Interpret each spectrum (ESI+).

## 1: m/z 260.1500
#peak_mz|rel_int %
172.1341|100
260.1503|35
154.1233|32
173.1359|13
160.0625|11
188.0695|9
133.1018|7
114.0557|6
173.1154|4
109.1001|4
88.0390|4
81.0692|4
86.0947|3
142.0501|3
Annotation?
C12H22NO5+; most likely C12H21NO5 as [M+H]+. No structure assigned. Likely class: Carboxylic acids and derivatives. Elutes at 2.6 min.
Ranked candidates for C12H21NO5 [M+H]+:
- CC(=O)NC(CCCCCCCC(=O)O)C(=O)O (in silico) (0.12)
- none of these (0.88)
Fragment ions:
- 114.0557 C5H8NO2+
- 133.1018 C10H13+
- 154.1233 C9H16NO+
- 172.1341 C9H18NO2+ (loss of C3H4O3)
- 260.1503 precursor

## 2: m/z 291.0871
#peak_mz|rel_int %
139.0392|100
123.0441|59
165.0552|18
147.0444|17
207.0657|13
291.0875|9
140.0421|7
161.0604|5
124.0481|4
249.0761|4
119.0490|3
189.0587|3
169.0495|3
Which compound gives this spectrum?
[M+H]+, C15H14O6, Oc1cc(O)c2c(c1)OC(c1ccc(O)c(O)c1)C(O)C2, epicatechin [level 2] The isomer 3`,4,4`,5,7-Pentahydroxyflavan (Oc1cc(O)c2c(c1)OC(c1ccc(O)c(O)c1)CC2O) fits about as well. (Phenylpropanoids and polyketides / Flavonoids). Elutes at 2.6 min.
Fragment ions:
- 119.0490 C8H7O+
- 123.0441 C7H7O2+
- 139.0392 C7H7O3+
- 147.0444 C9H7O2+
- 161.0604 C10H9O2+
- 165.0552 C9H9O3+
- 169.0495 C8H9O4+
- 207.0657 C11H11O4+ (loss of C4H4O2)
- 249.0761 C13H13O5+ (loss of C2H2O)
- 291.0875 precursor

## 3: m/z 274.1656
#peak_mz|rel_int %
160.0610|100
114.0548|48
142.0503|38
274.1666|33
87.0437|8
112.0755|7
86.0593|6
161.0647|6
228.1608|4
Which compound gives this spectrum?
C13H24NO5+; most likely C13H23NO5 as [M+H]+. No structure assigned. Likely class: Carboxylic acids and derivatives. Elutes at 2.8 min.
Ranked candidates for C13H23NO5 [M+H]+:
- CCCCCC(=O)CC(NCCCC(=O)O)C(=O)O (in silico) (0.21)
- none of these (0.79)
Fragment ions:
- 86.0593 C4H8NO+
- 87.0437 C4H7O2+
- 112.0755 C6H10NO+
- 114.0548 C5H8NO2+
- 142.0503 C6H8NO3+
- 160.0610 C6H10NO4+
- 274.1666 precursor

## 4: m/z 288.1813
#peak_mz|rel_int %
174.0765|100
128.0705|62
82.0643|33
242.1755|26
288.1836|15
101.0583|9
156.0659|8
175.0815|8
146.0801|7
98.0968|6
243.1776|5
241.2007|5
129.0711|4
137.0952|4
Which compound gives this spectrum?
C14H26NO5+; most likely C14H25NO5 as [M+H]+. No structure assigned. Likely class: Carboxylic acids and derivatives. Elutes at 2.8 min.
Fragment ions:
- 82.0643 C5H8N+
- 98.0968 C6H12N+
- 128.0705 C6H10NO2+
- 156.0659 C7H10NO3+
- 174.0765 C7H12NO4+
- 242.1755 C13H24NO3+ (loss of CH2O2)
- 288.1836 precursor

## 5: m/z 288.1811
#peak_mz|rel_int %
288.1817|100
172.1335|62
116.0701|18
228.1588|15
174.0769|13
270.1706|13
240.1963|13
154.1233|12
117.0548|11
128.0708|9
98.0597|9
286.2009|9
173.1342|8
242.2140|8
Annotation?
The ion is C14H26NO5+. Elutes at 2.8 min.
Fragment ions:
- 98.0597 C5H8NO+
- 116.0701 C5H10NO2+
- 117.0548 C5H9O3+
- 128.0708 C6H10NO2+
- 154.1233 C9H16NO+
- 172.1335 C9H18NO2+
- 174.0769 C7H12NO4+
- 228.1588 C12H22NO3+ (loss of C2H4O2)
- 270.1706 C14H24NO4+ (loss of H2O)
- 288.1817 precursor

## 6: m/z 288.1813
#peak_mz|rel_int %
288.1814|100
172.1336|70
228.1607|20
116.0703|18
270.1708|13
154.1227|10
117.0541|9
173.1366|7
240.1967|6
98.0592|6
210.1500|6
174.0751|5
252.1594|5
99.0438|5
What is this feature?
The ion is C14H26NO5+. Elutes at 2.9 min.
Fragment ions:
- 98.0592 C5H8NO+
- 99.0438 C5H7O2+
- 116.0703 C5H10NO2+
- 117.0541 C5H9O3+
- 154.1227 C9H16NO+
- 172.1336 C9H18NO2+
- 174.0751 C7H12NO4+
- 252.1594 C14H22NO3+ (loss of 2 H2O)
- 270.1708 C14H24NO4+ (loss of H2O)
- 288.1814 precursor

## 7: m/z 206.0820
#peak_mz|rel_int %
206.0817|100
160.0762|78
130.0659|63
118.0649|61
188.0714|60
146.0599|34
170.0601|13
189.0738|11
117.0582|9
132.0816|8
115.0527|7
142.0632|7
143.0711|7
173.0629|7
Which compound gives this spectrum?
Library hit: Indolelactic acid; C11H11NO3; [M+H]+; O=C(O)C(O)Cc1c[nH]c2ccccc12. Class: Organoheterocyclic compounds > Indoles and derivatives. Elutes at 2.9 min.
Fragment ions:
- 118.0649 C8H8N+ (*c1c[nH]c2ccccc12)
- 130.0659 C9H8N+ indolylmethyl (quinolinium)
- 132.0816 C9H10N+ (*Cc1c[nH]c2ccccc12)
- 146.0599 C9H8NO+ (loss of C2H4O2)
- 160.0762 C10H10NO+ (loss of CH2O2)
- 170.0601 C11H8NO+ (loss of 2 H2O)
- 188.0714 C11H10NO2+ (loss of H2O)
- 206.0817 precursor

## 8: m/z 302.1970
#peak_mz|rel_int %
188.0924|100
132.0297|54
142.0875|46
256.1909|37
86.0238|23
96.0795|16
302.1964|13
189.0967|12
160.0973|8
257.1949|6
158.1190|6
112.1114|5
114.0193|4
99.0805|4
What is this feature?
C15H28NO5+; most likely C15H27NO5 as [M+H]+. No structure assigned. Likely class: Carboxylic acids and derivatives. Elutes at 2.9 min.
Fragment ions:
- 86.0238 C3H4NO2+
- 99.0805 C6H11O+
- 112.1114 C7H14N+
- 114.0193 C4H4NO3+
- 132.0297 C4H6NO4+
- 160.0973 C7H14NO3+
- 188.0924 C8H14NO4+
- 256.1909 C14H26NO3+ (loss of CH2O2)
- 302.1964 precursor

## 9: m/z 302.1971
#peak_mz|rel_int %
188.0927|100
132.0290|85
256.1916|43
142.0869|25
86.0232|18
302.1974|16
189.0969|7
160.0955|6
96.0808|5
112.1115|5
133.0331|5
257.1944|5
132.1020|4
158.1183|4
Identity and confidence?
C15H28NO5+; most likely C15H27NO5 as [M+H]+. No structure assigned. Likely class: Carboxylic acids and derivatives. Elutes at 2.9 min.
Fragment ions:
- 86.0232 C3H4NO2+
- 96.0808 C6H10N+
- 112.1115 C7H14N+
- 132.0290 C4H6NO4+
- 132.1020 C6H14NO2+
- 142.0869 C7H12NO2+
- 188.0927 C8H14NO4+
- 256.1916 C14H26NO3+ (loss of CH2O2)
- 302.1974 precursor

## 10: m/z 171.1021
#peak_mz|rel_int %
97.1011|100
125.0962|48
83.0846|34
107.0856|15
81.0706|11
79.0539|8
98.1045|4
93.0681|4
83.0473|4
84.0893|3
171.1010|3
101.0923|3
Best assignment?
The ion is C9H15O3+. Elutes at 3.0 min.
Ranked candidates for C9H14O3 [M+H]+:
- 3-butyl-3-methyloxolane-2,5-dione, CCCCC1(C)CC(=O)OC1=O (0.06)
- 4-butyloxane-2,6-dione, CCCCC1CC(=O)OC(=O)C1 (0.04)
- none of these (0.90)
Fragment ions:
- 79.0539 C6H7+ (loss of C3H8O3)
- 81.0706 C6H9+ (loss of C3H6O3)
- 83.0846 C6H11+ (loss of C3H4O3)
- 97.1011 C7H13+ (loss of C2H2O3)
- 107.0856 C8H11+ (loss of CH2O2 + H2O)
- 125.0962 C8H13O+ (loss of CH2O2)
- 171.1010 precursor

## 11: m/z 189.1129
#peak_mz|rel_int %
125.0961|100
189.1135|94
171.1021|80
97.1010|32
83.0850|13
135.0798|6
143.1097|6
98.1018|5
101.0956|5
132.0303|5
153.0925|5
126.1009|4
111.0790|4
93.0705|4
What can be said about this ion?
Putatively Azelaic acid (C9H16O4, [M+H]+): O=C(O)CCCCCCCC(=O)O Lipid shorthand: FA 9:1;O2. Class: Lipids and lipid-like molecules / Fatty Acyls. Elutes at 3.0 min.
Fragment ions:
- 83.0850 C6H11+
- 97.1010 C7H13+ (loss of C2H4O4)
- 125.0961 C8H13O+ (loss of CH2O2 + H2O)
- 135.0798 C9H11O+ (loss of 3 H2O)
- 171.1021 C9H15O3+ (loss of H2O)
- 189.1135 precursor

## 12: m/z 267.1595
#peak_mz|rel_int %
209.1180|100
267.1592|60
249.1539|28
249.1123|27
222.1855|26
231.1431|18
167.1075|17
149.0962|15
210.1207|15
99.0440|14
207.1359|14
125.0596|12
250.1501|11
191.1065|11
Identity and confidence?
The ion is C15H23O4+. Elutes at 3.0 min.
Ranked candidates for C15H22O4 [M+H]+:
- CC1=COC2OC3(C)CCC4C(C)CCC1C24OO3 (0.17)
- none of these (0.83)
Fragment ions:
- 99.0440 C5H7O2+
- 125.0596 C7H9O2+
- 149.0962 C10H13O+
- 167.1075 C10H15O2+
- 191.1065 C12H15O2+ (loss of C3H8O2)
- 209.1180 C12H17O3+ (loss of C3H6O)
- 267.1592 precursor

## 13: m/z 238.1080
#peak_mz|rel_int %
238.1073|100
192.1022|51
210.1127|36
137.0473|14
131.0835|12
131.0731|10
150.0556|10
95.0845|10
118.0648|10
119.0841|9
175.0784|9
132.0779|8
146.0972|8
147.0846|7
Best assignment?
The ion is C12H16NO4+. Elutes at 3.0 min.
Fragment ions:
- 118.0648 C8H8N+
- 131.0731 C9H9N+•
- 137.0473 C7H7NO2+•
- 146.0972 C10H12N+ (loss of C2H4O4)
- 150.0556 C8H8NO2+ (loss of C4H8O2)
- 192.1022 C11H14NO2+ (loss of CH2O2)
- 210.1127 C11H16NO3+ (loss of CO)
- 238.1073 precursor

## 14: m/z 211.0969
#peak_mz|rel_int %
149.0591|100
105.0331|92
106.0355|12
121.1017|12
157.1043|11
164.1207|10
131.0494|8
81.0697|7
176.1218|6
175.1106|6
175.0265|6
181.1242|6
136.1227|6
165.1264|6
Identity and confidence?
C11H15O4+; most likely C11H14O4 as [M+H]+. No structure assigned. Likely class: Benzene and substituted derivatives. Elutes at 3.3 min.
Ranked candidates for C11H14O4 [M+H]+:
- 2-(2-Hydroxyethoxy)ethyl benzoate, O=C(OCCOCCO)c1ccccc1 (0.38)
- 2-(methoxymethoxy)ethyl benzoate, COCOCCOC(=O)c1ccccc1 (0.15)
- none of these (0.47)
Fragment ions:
- 81.0697 C6H9+
- 105.0331 C7H5O+
- 121.1017 C9H13+ (loss of C2H2O4)
- 131.0494 C9H7O+ (loss of C2H8O3)
- 149.0591 C9H9O2+ (loss of C2H6O2)

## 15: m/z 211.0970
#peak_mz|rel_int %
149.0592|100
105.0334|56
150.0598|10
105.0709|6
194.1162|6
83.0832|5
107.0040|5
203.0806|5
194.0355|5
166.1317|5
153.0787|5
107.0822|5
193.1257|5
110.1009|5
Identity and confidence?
C11H15O4+; most likely C11H14O4 as [M+H]+. No structure assigned. Elutes at 3.3 min.
Ranked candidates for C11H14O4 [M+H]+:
- 2-(2-Hydroxyethoxy)ethyl benzoate, O=C(OCCOCCO)c1ccccc1 (0.38)
- 2-(methoxymethoxy)ethyl benzoate, COCOCCOC(=O)c1ccccc1 (0.26)
- none of these (0.36)
Fragment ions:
- 105.0334 C7H5O+
- 105.0709 C8H9+
- 149.0592 C9H9O2+ (loss of C2H6O2)

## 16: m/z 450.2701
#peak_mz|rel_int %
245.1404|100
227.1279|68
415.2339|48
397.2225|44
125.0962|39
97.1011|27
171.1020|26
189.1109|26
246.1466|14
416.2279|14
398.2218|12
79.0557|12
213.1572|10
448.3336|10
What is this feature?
The ion is C21H40NO9+. Elutes at 3.6 min.
Fragment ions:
- 97.1011 C7H13+
- 125.0962 C8H13O+
- 171.1020 C9H15O3+
- 227.1279 C12H19O4+
- 245.1404 C15H19NO2+•
- 397.2225 C21H33O7+ (loss of 2 H2O + NH3)
- 415.2339 C21H35O8+ (loss of H2O + NH3)
- 416.2279 C20H34NO8+ (loss of CH6O)

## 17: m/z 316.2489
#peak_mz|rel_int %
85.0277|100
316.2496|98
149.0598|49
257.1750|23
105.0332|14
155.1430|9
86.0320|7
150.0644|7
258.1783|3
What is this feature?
The ion is C17H34NO4+. Likely class: Fatty Acyls. Elutes at 3.6 min.
Fragment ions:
- 85.0277 C4H5O2+
- 105.0332 C7H5O+
- 149.0598 C9H9O2+
- 155.1430 C10H19O+
- 257.1750 C14H25O4+ (loss of C3H9N)
- 316.2496 precursor

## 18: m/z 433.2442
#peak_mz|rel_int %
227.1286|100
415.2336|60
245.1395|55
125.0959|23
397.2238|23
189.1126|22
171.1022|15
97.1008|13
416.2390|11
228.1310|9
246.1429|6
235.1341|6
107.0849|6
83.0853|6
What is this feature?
Ion formula probably C21H37O9+. Elutes at 3.6 min.
Fragment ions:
- 83.0853 C6H11+
- 97.1008 C7H13+
- 107.0849 C8H11+
- 125.0959 C8H13O+
- 171.1022 C9H15O3+
- 189.1126 C9H17O4+
- 227.1286 C12H19O4+
- 415.2336 C21H35O8+ (loss of H2O)

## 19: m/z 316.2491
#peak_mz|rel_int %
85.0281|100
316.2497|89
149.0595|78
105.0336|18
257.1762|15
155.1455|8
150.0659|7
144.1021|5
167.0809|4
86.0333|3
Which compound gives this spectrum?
CAR 10:0, C17H33NO4, [M+H]+; acylcarnitine by its class-specific fragments. Branching and the place of the chain on the backbone are not determined. Elutes at 3.6 min.
Fragment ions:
- 85.0281 C4H5O2+
- 105.0336 C7H5O+
- 144.1021 C7H14NO2+
- 149.0595 C9H9O2+
- 316.2497 precursor

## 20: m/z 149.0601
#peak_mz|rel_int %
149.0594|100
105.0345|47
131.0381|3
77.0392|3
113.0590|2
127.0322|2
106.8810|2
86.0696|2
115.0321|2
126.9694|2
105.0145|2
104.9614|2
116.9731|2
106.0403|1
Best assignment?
The ion is C9H9O2+. Possibly formed in the source. Elutes at 3.7 min.
Fragment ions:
- 77.0392 C6H5+ (loss of C3H4O2)
- 105.0345 C7H5O+ (loss of C2H4O)
- 149.0594 precursor

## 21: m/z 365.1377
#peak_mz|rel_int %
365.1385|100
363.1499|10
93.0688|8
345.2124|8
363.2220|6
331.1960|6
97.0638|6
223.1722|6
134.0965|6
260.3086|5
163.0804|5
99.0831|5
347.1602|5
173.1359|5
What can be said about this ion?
Not annotated. Elutes at 3.7 min.

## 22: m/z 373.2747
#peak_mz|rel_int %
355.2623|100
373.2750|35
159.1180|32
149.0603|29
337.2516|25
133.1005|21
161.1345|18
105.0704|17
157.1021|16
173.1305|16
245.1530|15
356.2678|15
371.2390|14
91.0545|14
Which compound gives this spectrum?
The ion is C24H37O3+. Elutes at 3.8 min.
Fragment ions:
- 91.0545 C7H7+
- 105.0704 C8H9+
- 133.1005 C10H13+
- 149.0603 C9H9O2+
- 157.1021 C12H13+
- 245.1530 C16H21O2+
- 355.2623 C24H35O2+ (loss of H2O)
- 373.2750 precursor

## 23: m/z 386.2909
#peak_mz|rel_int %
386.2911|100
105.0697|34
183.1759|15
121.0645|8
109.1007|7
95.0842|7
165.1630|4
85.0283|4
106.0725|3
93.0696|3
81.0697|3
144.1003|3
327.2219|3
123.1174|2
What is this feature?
The ion is C21H40NO5+. Elutes at 4.0 min.
Fragment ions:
- 81.0697 C6H9+
- 85.0283 C4H5O2+
- 93.0696 C7H9+
- 105.0697 C8H9+
- 109.1007 C8H13+
- 121.0645 C8H9O+
- 123.1174 C9H15+
- 165.1630 C12H21+
- 386.2911 precursor

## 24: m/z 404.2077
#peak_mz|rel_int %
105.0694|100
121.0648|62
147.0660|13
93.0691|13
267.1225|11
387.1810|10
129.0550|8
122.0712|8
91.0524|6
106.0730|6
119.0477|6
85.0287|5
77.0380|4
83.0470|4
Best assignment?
C22H30NO6+; most likely C22H26O6 as [M+NH4]+. No structure assigned. Elutes at 4.0 min.
Ranked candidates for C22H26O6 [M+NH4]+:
- Cc1ccc(C2OC3COC(c4ccc(C)cc4)OC3C(C(O)CO)O2)cc1 (0.47)
- Cc1ccc(C2OCC(C(O)C(O)C3COC(c4ccc(C)cc4)O3)O2)cc1 (0.09)
- Cc1ccccc1C1OC2COC(c3ccccc3C)OC2C(C(O)CO)O1 (0.04)
- Cc1ccc(C2OCC(C3OC(c4ccc(C)cc4)OC3C(O)CO)O2)cc1 (0.03)
- none of these (0.37)
Fragment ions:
- 85.0287 C4H5O2+
- 93.0691 C7H9+
- 105.0694 C8H9+
- 121.0648 C8H9O+
- 129.0550 C6H9O3+
- 147.0660 C6H11O4+
- 267.1225 C14H19O5+
- 387.1810 C22H27O6+ (loss of NH3)

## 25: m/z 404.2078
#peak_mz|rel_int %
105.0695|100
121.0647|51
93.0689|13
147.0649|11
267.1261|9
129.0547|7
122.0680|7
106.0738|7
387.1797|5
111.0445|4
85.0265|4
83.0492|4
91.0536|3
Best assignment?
C22H30NO6+; most likely C22H26O6 as [M+NH4]+. No structure assigned. Elutes at 4.0 min.
Ranked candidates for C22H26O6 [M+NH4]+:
- Cc1ccc(C2OC3COC(c4ccc(C)cc4)OC3C(C(O)CO)O2)cc1 (0.47)
- Cc1ccc(C2OCC(C(O)C(O)C3COC(c4ccc(C)cc4)O3)O2)cc1 (0.09)
- Cc1ccccc1C1OC2COC(c3ccccc3C)OC2C(C(O)CO)O1 (0.04)
- Cc1ccc(C2OCC(C3OC(c4ccc(C)cc4)OC3C(O)CO)O2)cc1 (0.03)
- none of these (0.37)
Fragment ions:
- 93.0689 C7H9+
- 105.0695 C8H9+
- 111.0445 C6H7O2+
- 121.0647 C8H9O+
- 129.0547 C6H9O3+
- 147.0649 C6H11O4+
- 387.1797 C22H27O6+ (loss of NH3)

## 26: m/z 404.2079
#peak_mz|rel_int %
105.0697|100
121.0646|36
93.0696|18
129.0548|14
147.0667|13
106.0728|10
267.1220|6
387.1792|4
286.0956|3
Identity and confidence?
C22H30NO6+; most likely C22H26O6 as [M+NH4]+. No structure assigned. Elutes at 4.0 min.
Ranked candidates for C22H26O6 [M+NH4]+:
- Cc1ccc(C2OC3COC(c4ccc(C)cc4)OC3C(C(O)CO)O2)cc1 (0.46)
- Cc1ccc(C2OCC(C(O)C(O)C3COC(c4ccc(C)cc4)O3)O2)cc1 (0.08)
- Cc1ccccc1C1OC2COC(c3ccccc3C)OC2C(C(O)CO)O1 (0.05)
- Cc1ccc(C2OCC(C3OC(c4ccc(C)cc4)OC3C(O)CO)O2)cc1 (0.05)
- none of these (0.36)
Fragment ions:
- 93.0696 C7H9+
- 105.0697 C8H9+
- 121.0646 C8H9O+
- 129.0548 C6H9O3+
- 267.1220 C14H19O5+
- 387.1792 C22H27O6+ (loss of NH3)

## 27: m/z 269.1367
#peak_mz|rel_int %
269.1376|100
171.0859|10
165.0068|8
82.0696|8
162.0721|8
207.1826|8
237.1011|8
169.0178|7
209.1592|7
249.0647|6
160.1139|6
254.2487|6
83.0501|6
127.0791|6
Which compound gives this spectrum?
Unassigned. Elutes at 4.0 min.

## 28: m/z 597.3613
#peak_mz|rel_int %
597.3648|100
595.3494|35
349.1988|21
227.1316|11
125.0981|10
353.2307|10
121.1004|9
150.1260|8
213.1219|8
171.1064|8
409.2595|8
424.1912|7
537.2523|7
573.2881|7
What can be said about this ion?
Unassigned. Elutes at 4.1 min.

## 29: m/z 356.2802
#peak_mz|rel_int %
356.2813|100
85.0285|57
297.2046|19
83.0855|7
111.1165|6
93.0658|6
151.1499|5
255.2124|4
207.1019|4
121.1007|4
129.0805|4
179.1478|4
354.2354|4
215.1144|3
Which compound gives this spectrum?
The ion is C20H38NO4+. Likely class: Fatty Acyls. Elutes at 4.1 min.
Fragment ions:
- 83.0855 C6H11+
- 85.0285 C4H5O2+
- 111.1165 C8H15+
- 121.1007 C9H13+
- 356.2813 precursor

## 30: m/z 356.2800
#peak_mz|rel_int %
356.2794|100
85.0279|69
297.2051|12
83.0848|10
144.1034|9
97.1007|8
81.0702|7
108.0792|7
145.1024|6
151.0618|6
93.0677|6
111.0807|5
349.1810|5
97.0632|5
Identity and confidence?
acylcarnitine; CAR 13:1; C20H37NO4; [M+H]+. Double-bond position and branching are not determined. Elutes at 4.1 min.
Fragment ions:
- 81.0702 C6H9+
- 83.0848 C6H11+
- 85.0279 C4H5O2+
- 97.1007 C7H13+
- 111.0807 C7H11O+
- 356.2794 precursor

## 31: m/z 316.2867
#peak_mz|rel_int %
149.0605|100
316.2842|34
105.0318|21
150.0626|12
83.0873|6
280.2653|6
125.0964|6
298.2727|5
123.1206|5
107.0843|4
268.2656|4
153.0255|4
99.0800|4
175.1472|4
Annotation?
Not annotated. Elutes at 4.2 min.

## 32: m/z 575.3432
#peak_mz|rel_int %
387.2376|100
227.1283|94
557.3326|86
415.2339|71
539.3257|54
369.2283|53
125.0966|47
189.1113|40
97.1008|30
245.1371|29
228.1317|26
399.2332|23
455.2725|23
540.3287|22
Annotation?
C29H51O11+; most likely C29H50O11 as [M+H]+. No structure assigned. Elutes at 4.4 min.
Fragment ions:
- 97.1008 C7H13+
- 125.0966 C8H13O+
- 189.1113 C9H17O4+
- 227.1283 C12H19O4+
- 369.2283 C20H33O6+
- 387.2376 C20H35O7+
- 415.2339 C21H35O8+
- 557.3326 C29H49O10+ (loss of H2O)

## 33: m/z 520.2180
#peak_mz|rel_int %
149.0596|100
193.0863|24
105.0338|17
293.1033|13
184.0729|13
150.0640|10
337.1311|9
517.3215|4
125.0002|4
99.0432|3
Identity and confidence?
C26H34NO10+; most likely C26H30O10 as [M+NH4]+. No structure assigned. Likely class: Benzene and substituted derivatives. Elutes at 4.9 min.
Ranked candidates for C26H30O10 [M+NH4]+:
- O=C(CCC(=O)OCCOCCOC(=O)c1ccccc1)OCCOCCOC(=O)c1ccccc1 (in silico) (0.23)
- none of these (0.77)
Fragment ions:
- 105.0338 C7H5O+
- 149.0596 C9H9O2+
- 184.0729 C9H12O4+•
- 193.0863 C11H13O3+

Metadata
Sample origin: Homo sapiens
Instrument: maXis
Preparation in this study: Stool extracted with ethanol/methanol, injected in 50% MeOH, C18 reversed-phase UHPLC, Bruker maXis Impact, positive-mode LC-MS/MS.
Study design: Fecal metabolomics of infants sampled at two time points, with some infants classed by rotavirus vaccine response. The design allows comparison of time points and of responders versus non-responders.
Recent antibiotic use: <6 months
Material: stool
Clinical group: rotavirus vaccine non-responder
Extract: ethanol extraction
Study: CMI - UVA Fecal Metabolomics 10.11.2018
